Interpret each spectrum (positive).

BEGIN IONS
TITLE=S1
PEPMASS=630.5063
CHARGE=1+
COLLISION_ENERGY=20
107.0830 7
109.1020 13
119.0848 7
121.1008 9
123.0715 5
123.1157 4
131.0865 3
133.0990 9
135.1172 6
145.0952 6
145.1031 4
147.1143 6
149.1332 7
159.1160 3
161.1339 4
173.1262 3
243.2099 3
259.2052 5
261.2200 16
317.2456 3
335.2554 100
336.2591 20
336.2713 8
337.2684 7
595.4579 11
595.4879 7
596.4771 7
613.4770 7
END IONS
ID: Likely formula C39H64O5 ([M+NH4]+, ion C39H68NO5+). Class: Glycerolipids. (p = 0.95). Retention time: 260 s.
Peaks:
- 109.1020 C8H13+
- 119.0848 C9H11+
- 123.1157 C9H15+
- 135.1172 C10H15+
- 149.1332 C11H17+
- 161.1339 C12H17+
- 259.2052 C18H27O+
- 261.2200 C18H29O+
- 335.2554 C21H35O3+
- 613.4770 C39H65O5+ (NH3 lost)

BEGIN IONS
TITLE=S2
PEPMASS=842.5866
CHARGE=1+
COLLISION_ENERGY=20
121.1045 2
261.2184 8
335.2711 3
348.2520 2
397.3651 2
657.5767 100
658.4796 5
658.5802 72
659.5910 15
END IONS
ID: Lipid: PS 40:3 (C46H84NO10P, [M+H]+). Retention time: 296 s.
Peaks:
- 261.2184 C18H29O+
- 658.4796 C36H69NO7P+
- 658.5802 C42H76NO4+

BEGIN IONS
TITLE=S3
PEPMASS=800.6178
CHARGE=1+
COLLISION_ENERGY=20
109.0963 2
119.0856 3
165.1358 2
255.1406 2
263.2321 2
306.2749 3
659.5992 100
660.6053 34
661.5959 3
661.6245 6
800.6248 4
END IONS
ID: PE 40:2, C45H86NO8P, [M+H]+; phosphatidylethanolamine by its class-specific fragments. Retention time: 334 s.
Peaks:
- 659.5992 C43H79O4+
- 800.6248 C45H87NO8P+ precursor

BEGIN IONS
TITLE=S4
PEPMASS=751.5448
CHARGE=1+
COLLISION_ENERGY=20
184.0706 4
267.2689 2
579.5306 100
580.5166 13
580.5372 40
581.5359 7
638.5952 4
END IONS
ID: Tentative composition C40H80O10P+. Retention time: 260 s.

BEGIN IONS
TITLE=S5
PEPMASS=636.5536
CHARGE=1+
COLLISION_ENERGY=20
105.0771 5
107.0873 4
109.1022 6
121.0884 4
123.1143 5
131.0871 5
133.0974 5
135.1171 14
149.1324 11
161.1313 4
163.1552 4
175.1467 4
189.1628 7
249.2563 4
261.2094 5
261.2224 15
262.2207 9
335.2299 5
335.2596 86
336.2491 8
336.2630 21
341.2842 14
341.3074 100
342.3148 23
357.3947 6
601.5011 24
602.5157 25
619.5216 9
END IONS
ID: The ion is C39H74NO5+. Class: Glycerolipids. (p = 0.98). Retention time: 318 s.
Peaks:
- 109.1022 C8H13+
- 131.0871 C10H11+
- 135.1171 C10H15+
- 149.1324 C11H17+
- 161.1313 C12H17+
- 175.1467 C13H19+
- 189.1628 C14H21+
- 261.2224 C18H29O+
- 335.2596 C21H35O3+
- 341.2842 C24H37O+
- 342.3148 C24H40N+
- 602.5157 C38H68NO4+ (CH6O lost)

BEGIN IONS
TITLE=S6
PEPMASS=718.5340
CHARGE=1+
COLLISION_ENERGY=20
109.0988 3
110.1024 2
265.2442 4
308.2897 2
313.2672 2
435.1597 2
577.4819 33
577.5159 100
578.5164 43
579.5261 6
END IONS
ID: PE 34:1, C39H76NO8P, [M+H]+; phosphatidylethanolamine by its class-specific fragments. Only the total of carbons and double bonds is known. Retention time: 269 s.
Peaks:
- 577.4819 C36H65O5+
- 577.5159 C37H69O4+

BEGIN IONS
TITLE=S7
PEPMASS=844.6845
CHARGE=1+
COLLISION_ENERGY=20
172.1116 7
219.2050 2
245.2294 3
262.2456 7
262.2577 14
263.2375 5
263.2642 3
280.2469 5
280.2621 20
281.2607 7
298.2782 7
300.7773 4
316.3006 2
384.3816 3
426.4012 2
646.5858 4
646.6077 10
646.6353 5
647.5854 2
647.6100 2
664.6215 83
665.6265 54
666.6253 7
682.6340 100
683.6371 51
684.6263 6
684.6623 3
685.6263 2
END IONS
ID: Likely formula C48H93NO10 ([M+H]+, ion C48H94NO10+). Class: Sphingolipids. (p = 0.95). Retention time: 319 s.
Peaks:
- 172.1116 C12H14N+
- 263.2375 C18H31O+
- 280.2621 C18H34NO+
- 646.6077 C42H80NO3+
- 646.6353 C46H80N+
- 664.6215 C42H82NO4+
- 665.6265 C46H81O2+
- 682.6340 C42H84NO5+
- 683.6371 C46H83O3+
- 684.6263 C45H82NO3+

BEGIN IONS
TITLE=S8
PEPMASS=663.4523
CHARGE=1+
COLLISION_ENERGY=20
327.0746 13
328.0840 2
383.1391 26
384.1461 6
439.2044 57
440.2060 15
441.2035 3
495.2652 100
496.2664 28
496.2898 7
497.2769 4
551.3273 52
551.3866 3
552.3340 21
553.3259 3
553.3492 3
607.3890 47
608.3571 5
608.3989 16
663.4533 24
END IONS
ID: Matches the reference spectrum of Tris(2,4-di-tert-butylphenyl)phosphate. Formula C42H63O4P, ion [M+H]+, structure CC(C)(C)c1ccc(OP(=O)(Oc2ccc(C(C)(C)C)cc2C(C)(C)C)Oc2ccc(C(C)(C)C)cc2C(C)(C)C)c(C(C)(C)C)c1. Belongs to Organic acids and derivatives / Organic phosphoric acids and derivatives. Retention time: 305 s.
Peaks:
- 327.0746 C18H16O4P+
- 383.1391 C22H24O4P+
- 439.2044 C26H32O4P+
- 495.2652 C30H40O4P+
- 497.2769 C30H42O4P+
- 551.3273 C34H48O4P+
- 607.3890 C38H56O4P+ (C4H8 lost)
- 663.4533 C42H64O4P+ precursor

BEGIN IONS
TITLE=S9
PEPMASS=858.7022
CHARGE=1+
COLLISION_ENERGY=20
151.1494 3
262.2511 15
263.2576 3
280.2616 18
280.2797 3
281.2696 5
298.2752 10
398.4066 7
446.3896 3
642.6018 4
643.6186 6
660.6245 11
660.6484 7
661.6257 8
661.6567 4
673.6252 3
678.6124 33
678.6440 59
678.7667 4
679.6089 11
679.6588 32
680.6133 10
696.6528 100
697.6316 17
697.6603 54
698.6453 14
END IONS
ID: Likely formula C49H95NO10 ([M+H]+, ion C49H96NO10+). Class: Sphingolipids. (p = 0.90). Retention time: 333 s.
Peaks:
- 262.2511 C18H32N+
- 280.2616 C18H34NO+
- 298.2752 C18H36NO2+
- 643.6186 C40H83O5+
- 660.6245 C43H82NO3+
- 660.6484 C47H82N+
- 661.6257 C47H81O+
- 678.6124 C46H80NO2+
- 678.6440 C43H84NO4+
- 679.6588 C44H87O4+
- 680.6133 C42H82NO5+
- 696.6528 C43H86NO5+
- 697.6316 C43H85O6+
- 698.6453 C46H84NO3+

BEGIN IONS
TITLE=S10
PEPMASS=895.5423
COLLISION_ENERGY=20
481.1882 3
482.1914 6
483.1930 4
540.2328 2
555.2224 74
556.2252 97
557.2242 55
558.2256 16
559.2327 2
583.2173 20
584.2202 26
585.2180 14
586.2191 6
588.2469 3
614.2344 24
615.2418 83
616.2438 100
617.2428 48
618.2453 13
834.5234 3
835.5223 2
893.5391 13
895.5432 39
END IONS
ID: Unknown. Retention time: 317 s.

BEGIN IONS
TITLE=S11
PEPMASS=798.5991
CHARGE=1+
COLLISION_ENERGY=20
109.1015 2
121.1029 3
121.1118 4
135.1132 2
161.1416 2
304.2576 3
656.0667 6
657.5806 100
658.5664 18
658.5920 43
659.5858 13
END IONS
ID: Fragments are those of a phosphatidylethanolamine. Mass fits PE 40:3, C45H84NO8P, as [M+H]+. Retention time: 320 s.
Peaks:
- 657.5806 C43H77O4+

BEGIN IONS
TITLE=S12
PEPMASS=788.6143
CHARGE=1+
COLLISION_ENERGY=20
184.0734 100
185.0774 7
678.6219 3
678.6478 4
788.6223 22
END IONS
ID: Level 3: PC 36:1 | C44H86NO8P | [M+H]+. Retention time: 301 s.
Peaks:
- 184.0734 C5H15NO4P+
- 788.6223 C44H87NO8P+ precursor

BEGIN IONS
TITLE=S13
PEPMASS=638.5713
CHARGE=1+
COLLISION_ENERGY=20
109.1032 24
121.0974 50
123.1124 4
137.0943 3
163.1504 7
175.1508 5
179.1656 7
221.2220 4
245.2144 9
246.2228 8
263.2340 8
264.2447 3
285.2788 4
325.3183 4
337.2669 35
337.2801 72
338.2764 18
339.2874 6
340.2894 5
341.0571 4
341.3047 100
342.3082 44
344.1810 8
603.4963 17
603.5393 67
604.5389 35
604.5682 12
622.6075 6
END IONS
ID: The ion is C39H76NO5+. Class: Glycerolipids. (p = 0.99). Retention time: 335 s.
Peaks:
- 246.2228 C17H28N+
- 263.2340 C18H31O+
- 339.2874 C21H39O3+
- 341.3047 C21H41O3+
- 603.5393 C39H71O4+ (H2O + NH3 lost)

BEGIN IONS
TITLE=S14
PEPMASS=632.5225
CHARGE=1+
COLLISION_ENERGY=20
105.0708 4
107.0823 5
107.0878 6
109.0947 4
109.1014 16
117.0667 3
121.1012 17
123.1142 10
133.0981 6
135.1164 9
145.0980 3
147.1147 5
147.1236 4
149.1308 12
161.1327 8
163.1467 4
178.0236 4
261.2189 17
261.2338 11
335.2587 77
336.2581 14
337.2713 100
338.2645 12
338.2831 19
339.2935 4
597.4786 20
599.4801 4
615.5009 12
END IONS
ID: The ion is C39H70NO5+. Class: Glycerolipids. (p = 1.00). Retention time: 274 s.
Peaks:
- 109.1014 C8H13+
- 135.1164 C10H15+
- 149.1308 C11H17+
- 161.1327 C12H17+
- 261.2189 C18H29O+
- 335.2587 C21H35O3+
- 337.2713 C21H37O3+
- 338.2831 C24H36N+
- 615.5009 C39H67O5+ (NH3 lost)

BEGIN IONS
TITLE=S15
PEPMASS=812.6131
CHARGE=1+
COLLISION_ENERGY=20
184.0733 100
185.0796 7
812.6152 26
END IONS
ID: Level 3: PC 38:3 | C46H86NO8P | [M+H]+. Retention time: 292 s.
Peaks:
- 184.0733 C5H15NO4P+
- 812.6152 C46H87NO8P+ precursor

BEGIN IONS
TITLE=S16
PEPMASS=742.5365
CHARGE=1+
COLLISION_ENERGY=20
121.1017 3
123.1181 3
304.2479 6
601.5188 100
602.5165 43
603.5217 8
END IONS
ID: Level 3: PE 36:3 | C41H76NO8P | [M+H]+. Retention time: 262 s.
Peaks:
- 304.2479 C16H34NO4+
- 601.5188 C39H69O4+
- 602.5165 C38H68NO4+

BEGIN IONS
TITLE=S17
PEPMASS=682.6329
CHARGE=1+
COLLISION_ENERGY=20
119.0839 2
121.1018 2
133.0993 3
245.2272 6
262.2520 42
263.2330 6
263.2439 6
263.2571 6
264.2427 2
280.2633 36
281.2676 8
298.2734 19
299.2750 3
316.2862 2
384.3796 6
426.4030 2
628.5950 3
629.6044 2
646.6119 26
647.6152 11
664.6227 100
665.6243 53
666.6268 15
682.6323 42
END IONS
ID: Likely formula C42H83NO5 ([M+H]+, ion C42H84NO5+). Class: Sphingolipids. (p = 0.99). Retention time: 343 s.
Peaks:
- 245.2272 C18H29+
- 262.2520 C18H32N+
- 280.2633 C18H34NO+
- 298.2734 C18H36NO2+
- 384.3796 C24H50NO2+
- 646.6119 C42H80NO3+ (2 H2O lost)
- 664.6227 C42H82NO4+ (H2O lost)
- 682.6323 C42H84NO5+ precursor

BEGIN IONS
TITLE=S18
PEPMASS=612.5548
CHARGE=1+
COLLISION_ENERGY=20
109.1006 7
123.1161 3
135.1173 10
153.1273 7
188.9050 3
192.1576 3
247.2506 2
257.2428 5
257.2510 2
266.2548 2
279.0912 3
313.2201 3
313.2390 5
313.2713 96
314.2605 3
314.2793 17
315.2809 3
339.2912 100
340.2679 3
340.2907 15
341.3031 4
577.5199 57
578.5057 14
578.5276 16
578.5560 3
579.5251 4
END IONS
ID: Lipid: DG 16:0_18:1 (C37H70O5, [M+NH4]+). Retention time: 326 s.
Peaks:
- 109.1006 C8H13+
- 135.1173 C10H15+
- 153.1273 C10H17O+
- 313.2390 C18H33O4+
- 313.2713 C19H37O3+
- 339.2912 C21H39O3+
- 341.3031 C21H41O3+
- 577.5199 C37H69O4+ (H2O + NH3 lost)

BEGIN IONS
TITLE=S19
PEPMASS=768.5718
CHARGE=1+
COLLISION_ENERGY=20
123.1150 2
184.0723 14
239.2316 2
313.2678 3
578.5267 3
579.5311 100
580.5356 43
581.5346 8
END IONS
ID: Fragments are those of a phosphatidylglycerol (or its isomer BMP). Mass fits PG 34:0, C40H79O10P, as [M+NH4]+. Retention time: 259 s.

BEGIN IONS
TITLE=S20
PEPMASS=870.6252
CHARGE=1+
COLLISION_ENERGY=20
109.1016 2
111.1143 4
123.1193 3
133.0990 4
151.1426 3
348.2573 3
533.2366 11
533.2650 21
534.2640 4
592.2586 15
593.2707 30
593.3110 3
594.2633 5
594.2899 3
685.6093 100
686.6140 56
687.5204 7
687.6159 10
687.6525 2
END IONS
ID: phosphatidylserine; PS 42:3; C48H88NO10P; [M+H]+. Retention time: 322 s.

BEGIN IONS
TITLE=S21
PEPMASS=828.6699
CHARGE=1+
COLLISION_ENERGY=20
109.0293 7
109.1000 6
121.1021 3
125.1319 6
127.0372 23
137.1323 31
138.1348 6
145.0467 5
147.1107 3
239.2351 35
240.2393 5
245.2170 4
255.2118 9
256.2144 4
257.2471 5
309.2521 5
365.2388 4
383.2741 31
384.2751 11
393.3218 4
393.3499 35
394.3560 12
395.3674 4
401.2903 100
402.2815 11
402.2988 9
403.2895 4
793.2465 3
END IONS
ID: Likely formula C51H86O7 ([M+NH4]+, ion C51H90NO7+). Class: Steroids and steroid derivatives. (p = 0.92). Retention time: 341 s.
Peaks:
- 109.0293 C6H5O2+
- 109.1000 C8H13+
- 125.1319 C9H17+
- 127.0372 C6H7O3+
- 137.1323 C10H17+
- 239.2351 C16H31O+
- 255.2118 C19H27+
- 257.2471 C16H33O2+
- 383.2741 C29H35+
- 393.3218 C21H45O6+
- 393.3499 C29H45+
- 401.2903 C22H41O6+
- 402.2988 C25H40NO3+
Chance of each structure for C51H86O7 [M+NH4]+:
- C=C(C)C(C=CC(C)C1CCC2C3CC=C4CC(OC5OC(COC(=O)CCCCCCCCCCCCCCC)C(O)C(O)C5O)CCC4(C)C3CCC12C)CC: 0.49
- none of these: 0.51

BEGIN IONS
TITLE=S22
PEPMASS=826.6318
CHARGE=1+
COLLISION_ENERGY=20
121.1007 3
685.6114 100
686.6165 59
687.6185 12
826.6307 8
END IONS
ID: phosphatidylethanolamine; PE 42:3; C47H88NO8P; [M+H]+. Only the total of carbons and double bonds is known. Retention time: 347 s.
Peaks:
- 685.6114 C45H81O4+
- 686.6165 C41H85NO4P+
- 826.6307 C47H89NO8P+ precursor

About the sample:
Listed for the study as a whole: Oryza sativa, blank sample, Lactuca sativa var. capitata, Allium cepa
Instrument: Waters Xevo G2 Q-Tof
Sample: cultivar: Hakujugemu; organism: Momordica charantia var. pavel; growth med: soil (promix and vermiculite); tissue: leaf, stem
Data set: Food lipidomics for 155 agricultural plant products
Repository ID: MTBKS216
